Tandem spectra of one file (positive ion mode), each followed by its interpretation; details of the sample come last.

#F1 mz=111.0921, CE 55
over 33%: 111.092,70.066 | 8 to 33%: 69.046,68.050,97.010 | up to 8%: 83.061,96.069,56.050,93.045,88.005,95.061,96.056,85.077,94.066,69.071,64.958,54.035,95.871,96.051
Composition C6H11N2+; not identified further. Retention 16.5 min.
Peaks:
- 56.050 C3H6N+ (C3H5N lost)
- 68.050 C4H6N+ (C2H5N lost)
- 69.046 C3H5N2+ (C3H6 lost)
- 69.071 C5H9+ (CH2N2 lost)
- 70.066 C4H8N+ (C2H3N lost)
- 83.061 C4H7N2+ (C2H4 lost)
- 85.077 C4H9N2+ (C2H2 lost)
- 94.066 C6H8N+ (NH3 lost)
- 95.061 C5H7N2+ (CH4 lost)
- 111.092 precursor

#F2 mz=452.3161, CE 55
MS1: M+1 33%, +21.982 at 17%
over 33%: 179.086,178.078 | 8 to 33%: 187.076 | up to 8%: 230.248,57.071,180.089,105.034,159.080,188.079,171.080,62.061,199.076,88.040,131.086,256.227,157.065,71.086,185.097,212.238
Composition C29H42NO3+; not identified further. Likely class: Fluorenes. Retention 16.6 min.
Peaks:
- 57.071 C4H9+
- 178.078 C14H10+•
- 179.086 C14H11+
- 187.076 C12H11O2+

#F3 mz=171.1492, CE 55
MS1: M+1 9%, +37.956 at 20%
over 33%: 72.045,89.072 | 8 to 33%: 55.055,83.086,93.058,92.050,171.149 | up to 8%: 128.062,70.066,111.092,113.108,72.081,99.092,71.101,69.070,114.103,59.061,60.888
Likely formula C9H18N2O ([M+H]+, ion C9H19N2O+). Retention 16.4 min.
Peaks:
- 55.055 C4H7+
- 69.070 C5H9+
- 70.066 C4H8N+
- 72.045 C3H6NO+ (C6H13N lost)
- 72.081 C4H10N+ (C5H9NO lost)
- 83.086 C6H11+ (C3H8N2O lost)
- 89.072 C3H9N2O+ (C6H10 lost)
- 92.050 C6H6N+ (C3H13NO lost)
- 93.058 C6H7N+•
- 99.092 C5H11N2+ (C4H8O lost)
- 111.092 C6H11N2+ (C3H8O lost)
- 113.108 C6H13N2+ (C3H6O lost)
- 171.149 precursor
Candidates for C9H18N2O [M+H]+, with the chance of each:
- 3-Cyclohexyl-1,1-dimethylurea, CN(C)C(=O)NC1CCCCC1: 0.13
- not listed: 0.87

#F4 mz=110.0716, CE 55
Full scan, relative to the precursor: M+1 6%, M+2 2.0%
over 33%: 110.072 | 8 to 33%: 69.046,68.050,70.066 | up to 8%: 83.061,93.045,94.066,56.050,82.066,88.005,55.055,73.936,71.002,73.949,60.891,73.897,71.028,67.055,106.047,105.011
Composition C5H8N3+; not identified further. Retention 16.5 min.
Peaks:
- 55.055 C4H7+ (CHN3 lost)
- 56.050 C3H6N+ (C2H2N2 lost)
- 68.050 C4H6N+ (CH2N2 lost)
- 69.046 C3H5N2+ (C2H3N lost)
- 70.066 C4H8N+ (CN2 lost)
- 83.061 C4H7N2+ (HCN lost)
- 93.045 C5H5N2+ (NH3 lost)
- 110.072 precursor

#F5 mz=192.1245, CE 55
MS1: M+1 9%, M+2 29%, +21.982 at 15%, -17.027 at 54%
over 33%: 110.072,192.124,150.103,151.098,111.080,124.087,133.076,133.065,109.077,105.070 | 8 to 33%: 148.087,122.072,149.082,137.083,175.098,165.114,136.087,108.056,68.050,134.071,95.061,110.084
Best ion formula, uncertain: C9H14N5+. Retention 16.5 min.
Peaks:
- 68.050 C4H6N+
- 95.061 C5H7N2+ (C4H7N3 lost)
- 108.056 C5H6N3+ (C4H8N2 lost)
- 109.077 C6H9N2+ (C3H5N3 lost)
- 110.072 C5H8N3+ (C4H6N2 lost)
- 122.072 C6H8N3+ (C3H6N2 lost)
- 124.087 C6H10N3+ (C3H4N2 lost)
- 133.065 C7H7N3+•
- 133.076 C8H9N2+ (CH5N3 lost)
- 134.071 C7H8N3+ (C2H6N2 lost)
- 136.087 C7H10N3+ (C2H4N2 lost)
- 137.083 C6H9N4+ (C3H5N lost)
- 148.087 C8H10N3+ (CH4N2 lost)
- 149.082 C7H9N4+ (C2H5N lost)
- 150.103 C8H12N3+ (CH2N2 lost)
- 151.098 C7H11N4+ (C2H3N lost)
- 165.114 C8H13N4+ (HCN lost)
- 175.098 C9H11N4+ (NH3 lost)
- 192.124 precursor

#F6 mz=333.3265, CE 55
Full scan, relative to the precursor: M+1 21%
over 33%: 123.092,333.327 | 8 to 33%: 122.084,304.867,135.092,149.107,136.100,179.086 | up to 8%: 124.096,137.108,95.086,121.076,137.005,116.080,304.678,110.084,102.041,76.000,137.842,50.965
Composition C22H41N2+; not identified further. Retention 16.4 min.
Peaks:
- 95.086 C7H11+
- 121.076 C7H9N2+
- 122.084 C7H10N2+•
- 123.092 C7H11N2+
- 135.092 C8H11N2+
- 137.108 C8H13N2+
- 149.107 C9H13N2+
- 333.327 precursor
Candidates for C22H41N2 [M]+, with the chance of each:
- N,N-dimethyl-1-pentadecylpyridin-1-ium-4-amine, CCCCCCCCCCCCCCC[n+]1ccc(N(C)C)cc1: 0.30
- not listed: 0.70

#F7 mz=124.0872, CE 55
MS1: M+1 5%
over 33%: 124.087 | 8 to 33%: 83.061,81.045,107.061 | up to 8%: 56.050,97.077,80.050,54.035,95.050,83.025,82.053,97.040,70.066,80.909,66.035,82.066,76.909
Composition C6H10N3+; not identified further. Retention 16.4 min.
Peaks:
- 54.035 C3H4N+ (C3H6N2 lost)
- 56.050 C3H6N+ (C3H4N2 lost)
- 66.035 C4H4N+ (C2H6N2 lost)
- 70.066 C4H8N+ (C2H2N2 lost)
- 80.050 C5H6N+ (CH4N2 lost)
- 81.045 C4H5N2+ (C2H5N lost)
- 82.066 C5H8N+ (CH2N2 lost)
- 83.061 C4H7N2+ (C2H3N lost)
- 97.077 C5H9N2+ (HCN lost)
- 107.061 C6H7N2+ (NH3 lost)
- 124.087 precursor

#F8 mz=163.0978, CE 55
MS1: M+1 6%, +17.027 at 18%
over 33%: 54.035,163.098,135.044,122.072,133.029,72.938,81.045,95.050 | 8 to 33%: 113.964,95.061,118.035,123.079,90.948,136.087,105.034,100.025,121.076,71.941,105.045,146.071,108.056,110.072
Composition C8H11N4+; not identified further. Retention 16.6 min.
Peaks:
- 54.035 C3H4N+
- 81.045 C4H5N2+ (C4H6N2 lost)
- 95.061 C5H7N2+ (C3H4N2 lost)
- 105.045 C6H5N2+ (C2H6N2 lost)
- 108.056 C5H6N3+ (C3H5N lost)
- 110.072 C5H8N3+ (C3H3N lost)
- 121.076 C7H9N2+ (CH2N2 lost)
- 122.072 C6H8N3+ (C2H3N lost)
- 123.079 C6H9N3+•
- 136.087 C7H10N3+ (HCN lost)
- 146.071 C8H8N3+ (NH3 lost)
- 163.098 precursor

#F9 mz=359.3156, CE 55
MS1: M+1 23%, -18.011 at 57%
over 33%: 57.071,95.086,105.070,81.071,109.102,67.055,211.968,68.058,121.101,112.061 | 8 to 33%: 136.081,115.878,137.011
Composition C21H43O4+; not identified further. Retention 16.5 min.
Peaks:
- 57.071 C4H9+
- 67.055 C5H7+
- 81.071 C6H9+
- 95.086 C7H11+
- 105.070 C8H9+
- 109.102 C8H13+
- 121.101 C9H13+

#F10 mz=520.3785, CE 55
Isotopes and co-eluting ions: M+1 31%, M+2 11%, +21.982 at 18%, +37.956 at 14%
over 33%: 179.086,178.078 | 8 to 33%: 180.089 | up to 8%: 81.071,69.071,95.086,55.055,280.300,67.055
Level 4: C34H50NO3+. Retention 16.4 min.
Peaks:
- 178.078 C14H10+•
- 179.086 C14H11+

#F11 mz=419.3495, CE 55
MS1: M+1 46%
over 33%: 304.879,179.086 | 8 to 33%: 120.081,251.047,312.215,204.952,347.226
Unknown. Retention 16.4 min.

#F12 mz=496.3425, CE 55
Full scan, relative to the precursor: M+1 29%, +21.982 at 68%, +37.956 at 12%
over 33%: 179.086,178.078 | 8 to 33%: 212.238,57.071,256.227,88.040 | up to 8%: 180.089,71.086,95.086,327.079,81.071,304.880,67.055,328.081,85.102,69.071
Likely formula C31H45NO4 ([M+H]+, ion C31H46NO4+). Retention 16.6 min.
Peaks:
- 57.071 C4H9+
- 71.086 C5H11+
- 81.071 C6H9+
- 88.040 C3H6NO2+
- 95.086 C7H11+
- 178.078 C14H10+•
- 179.086 C14H11+
- 212.238 C14H30N+
- 256.227 C15H30NO2+

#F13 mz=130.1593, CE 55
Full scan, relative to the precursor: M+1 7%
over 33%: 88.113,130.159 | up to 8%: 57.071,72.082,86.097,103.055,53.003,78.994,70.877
Composition C8H20N+; not identified further. Retention 16.4 min.
Peaks:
- 57.071 C4H9+ (C4H11N lost)
- 72.082 C4H10N+ (C4H10 lost)
- 88.113 C5H14N+ (C3H6 lost)
- 130.159 precursor

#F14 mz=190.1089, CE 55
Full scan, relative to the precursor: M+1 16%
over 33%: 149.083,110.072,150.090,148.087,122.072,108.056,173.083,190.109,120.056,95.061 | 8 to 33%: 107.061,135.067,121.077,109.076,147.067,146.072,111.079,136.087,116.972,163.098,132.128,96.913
Composition C9H12N5+; not identified further. Retention 16.5 min.
Peaks:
- 95.061 C5H7N2+ (C4H5N3 lost)
- 107.061 C6H7N2+ (C3H5N3 lost)
- 108.056 C5H6N3+ (C4H6N2 lost)
- 109.076 C6H9N2+ (C3H3N3 lost)
- 110.072 C5H8N3+ (C4H4N2 lost)
- 120.056 C6H6N3+ (C3H6N2 lost)
- 121.077 C7H9N2+ (C2H3N3 lost)
- 122.072 C6H8N3+ (C3H4N2 lost)
- 135.067 C6H7N4+ (C3H5N lost)
- 136.087 C7H10N3+ (C2H2N2 lost)
- 146.072 C8H8N3+ (CH4N2 lost)
- 147.067 C7H7N4+ (C2H5N lost)
- 148.087 C8H10N3+ (CH2N2 lost)
- 149.083 C7H9N4+ (C2H3N lost)
- 150.090 C7H10N4+•
- 163.098 C8H11N4+ (HCN lost)
- 173.083 C9H9N4+ (NH3 lost)
- 190.109 precursor

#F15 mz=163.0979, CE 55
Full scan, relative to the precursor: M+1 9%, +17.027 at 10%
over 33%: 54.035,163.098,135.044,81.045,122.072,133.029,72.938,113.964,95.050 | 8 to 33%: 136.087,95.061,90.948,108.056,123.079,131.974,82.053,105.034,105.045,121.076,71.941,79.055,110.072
Composition C8H11N4+; not identified further. Retention 16.4 min.
Peaks:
- 54.035 C3H4N+
- 79.055 C6H7+ (C2H4N4 lost)
- 81.045 C4H5N2+ (C4H6N2 lost)
- 95.061 C5H7N2+ (C3H4N2 lost)
- 105.045 C6H5N2+ (C2H6N2 lost)
- 108.056 C5H6N3+ (C3H5N lost)
- 110.072 C5H8N3+ (C3H3N lost)
- 121.076 C7H9N2+ (CH2N2 lost)
- 122.072 C6H8N3+ (C2H3N lost)
- 123.079 C6H9N3+•
- 136.087 C7H10N3+ (HCN lost)
- 163.098 precursor

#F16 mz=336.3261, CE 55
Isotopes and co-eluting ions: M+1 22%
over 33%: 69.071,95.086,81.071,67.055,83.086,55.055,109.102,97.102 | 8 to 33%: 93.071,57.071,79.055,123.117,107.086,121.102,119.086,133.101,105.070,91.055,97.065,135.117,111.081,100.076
Composition C22H42NO+; not identified further. Retention 16.6 min.
Peaks:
- 55.055 C4H7+
- 57.071 C4H9+
- 67.055 C5H7+
- 69.071 C5H9+
- 79.055 C6H7+
- 81.071 C6H9+
- 83.086 C6H11+
- 91.055 C7H7+
- 93.071 C7H9+
- 95.086 C7H11+
- 97.065 C6H9O+
- 97.102 C7H13+
- 100.076 C5H10NO+
- 105.070 C8H9+
- 107.086 C8H11+
- 109.102 C8H13+
- 111.081 C7H11O+
- 119.086 C9H11+
- 121.102 C9H13+
- 123.117 C9H15+
- 133.101 C10H13+
- 135.117 C10H15+

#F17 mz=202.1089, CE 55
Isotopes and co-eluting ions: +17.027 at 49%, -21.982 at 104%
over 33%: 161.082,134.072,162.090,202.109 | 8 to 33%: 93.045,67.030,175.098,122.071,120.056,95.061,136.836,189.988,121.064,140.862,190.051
Composition C10H12N5+; not identified further. Retention 16.5 min.
Peaks:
- 67.030 C3H3N2+
- 93.045 C5H5N2+
- 95.061 C5H7N2+
- 120.056 C6H6N3+ (C4H6N2 lost)
- 121.064 C6H7N3+•
- 122.071 C6H8N3+ (C4H4N2 lost)
- 134.072 C7H8N3+ (C3H4N2 lost)
- 161.082 C8H9N4+ (C2H3N lost)
- 162.090 C8H10N4+•
- 175.098 C9H11N4+ (HCN lost)
- 202.109 precursor

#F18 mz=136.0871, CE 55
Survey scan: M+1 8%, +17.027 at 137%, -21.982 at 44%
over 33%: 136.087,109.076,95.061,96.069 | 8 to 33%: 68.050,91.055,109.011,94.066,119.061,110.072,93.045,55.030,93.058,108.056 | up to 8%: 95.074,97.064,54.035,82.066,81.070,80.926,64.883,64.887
Composition C7H10N3+; not identified further. Retention 16.5 min.
Peaks:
- 54.035 C3H4N+ (C4H6N2 lost)
- 55.030 C2H3N2+ (C5H7N lost)
- 68.050 C4H6N+ (C3H4N2 lost)
- 81.070 C6H9+ (CHN3 lost)
- 82.066 C5H8N+ (C2H2N2 lost)
- 93.045 C5H5N2+ (C2H5N lost)
- 93.058 C6H7N+•
- 94.066 C6H8N+ (CH2N2 lost)
- 95.061 C5H7N2+ (C2H3N lost)
- 108.056 C5H6N3+ (C2H4 lost)
- 109.076 C6H9N2+ (HCN lost)
- 110.072 C5H8N3+ (C2H2 lost)
- 119.061 C7H7N2+ (NH3 lost)
- 136.087 precursor

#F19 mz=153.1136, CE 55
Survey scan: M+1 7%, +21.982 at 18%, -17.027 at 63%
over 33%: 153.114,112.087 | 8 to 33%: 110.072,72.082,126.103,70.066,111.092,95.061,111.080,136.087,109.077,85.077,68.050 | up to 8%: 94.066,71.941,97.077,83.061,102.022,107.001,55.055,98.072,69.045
Composition C7H13N4+; not identified further. Retention 16.5 min.
Peaks:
- 55.055 C4H7+ (C3H6N4 lost)
- 68.050 C4H6N+ (C3H7N3 lost)
- 69.045 C3H5N2+ (C4H8N2 lost)
- 70.066 C4H8N+ (C3H5N3 lost)
- 72.082 C4H10N+ (C3H3N3 lost)
- 83.061 C4H7N2+ (C3H6N2 lost)
- 85.077 C4H9N2+ (C3H4N2 lost)
- 94.066 C6H8N+ (CH5N3 lost)
- 95.061 C5H7N2+ (C2H6N2 lost)
- 97.077 C5H9N2+ (C2H4N2 lost)
- 98.072 C4H8N3+ (C3H5N lost)
- 109.077 C6H9N2+ (CH4N2 lost)
- 110.072 C5H8N3+ (C2H5N lost)
- 111.092 C6H11N2+ (CH2N2 lost)
- 112.087 C5H10N3+ (C2H3N lost)
- 126.103 C6H12N3+ (HCN lost)
- 136.087 C7H10N3+ (NH3 lost)
- 153.114 precursor

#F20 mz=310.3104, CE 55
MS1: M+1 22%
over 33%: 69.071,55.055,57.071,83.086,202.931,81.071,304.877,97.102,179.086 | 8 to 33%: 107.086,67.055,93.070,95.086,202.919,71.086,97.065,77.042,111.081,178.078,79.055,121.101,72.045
Composition C20H40NO+; not identified further. May be an in-source fragment. Retention 16.4 min.
Peaks:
- 55.055 C4H7+
- 57.071 C4H9+
- 67.055 C5H7+
- 69.071 C5H9+
- 71.086 C5H11+
- 72.045 C3H6NO+
- 79.055 C6H7+
- 81.071 C6H9+
- 83.086 C6H11+
- 93.070 C7H9+
- 95.086 C7H11+
- 97.065 C6H9O+
- 97.102 C7H13+
- 107.086 C8H11+
- 111.081 C7H11O+
- 121.101 C9H13+

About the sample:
Sample origin: Bacteroides fragilis
Mass spectrometer: Thermo Q-Exactive HF
Sample: method: Fmoc-derivatization-LC-HRMS; time: 24 h; treatment: 13C-labelled inulin tracer; strain: ATCC 25285; material: microbial cells
Data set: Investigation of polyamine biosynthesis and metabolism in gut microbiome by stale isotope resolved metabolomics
